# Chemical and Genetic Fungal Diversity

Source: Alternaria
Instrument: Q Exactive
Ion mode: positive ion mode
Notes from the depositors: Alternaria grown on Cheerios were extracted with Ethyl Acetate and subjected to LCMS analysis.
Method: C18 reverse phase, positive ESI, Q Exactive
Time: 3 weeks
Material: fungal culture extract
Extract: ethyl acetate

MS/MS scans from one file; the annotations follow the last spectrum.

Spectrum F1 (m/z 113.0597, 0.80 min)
113.0597:100 <C6H9O2+ (precursor)>; 69.0336:47 <C4H5O+ (loss of C2H4O)>; 67.0544:22 <C5H7+ (loss of CH2O2)>; 72.9372:20; 95.0491:20 <C6H7O+ (loss of H2O)>; 71.0492:14 <C4H7O+ (loss of C2H2O)>; 72.0808:12; 90.9477:11; 68.0496:11; 70.0288:10
Spectrum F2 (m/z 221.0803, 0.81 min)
221.0799:100 <C12H13O4+ (precursor)>; 175.0751:25 <C11H11O2+ (loss of CH2O2)>; 120.0576:20 <C8H8O+•>; 203.0695:16 <C12H11O3+ (loss of H2O)>; 193.0854:11 <C11H13O3+ (loss of CO)>; 178.1225:11; 119.0493:10 <C8H7O+>; 147.0807:9 <C10H11O+ (loss of C2H2O3)>; 111.0443:9 <C6H7O2+>; 58.0654:9
Spectrum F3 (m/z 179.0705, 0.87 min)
179.0703:100 <C10H11O3+ (precursor)>; 161.0598:90 <C10H9O2+ (loss of H2O)>; 133.0649:51 <C9H9O+ (loss of CH2O2)>; 95.0492:50 <C6H7O+ (loss of C4H4O2)>; 135.0441:43 <C8H7O2+ (loss of C2H4O)>; 119.0492:43 <C8H7O+ (loss of C2H4O2)>; 105.0700:36 <C8H9+ (loss of C2H2O3)>; 120.0445:34; 107.0492:21 <C7H7O+ (loss of C3H4O2)>; 137.0598:20 <C8H9O2+ (loss of C2H2O)>

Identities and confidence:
F1 (113.0597): The ion is C6H9O2+.
Candidates for C6H10O3 [M+H-H2O]+, with the chance of each: (Hydroxyethyl)methacrylate, C=C(C)C(=O)OCCO 14% | none of these 86%
F2 (221.0803): The ion is C12H13O4+.
F3 (179.0705): The ion is C10H11O3+.
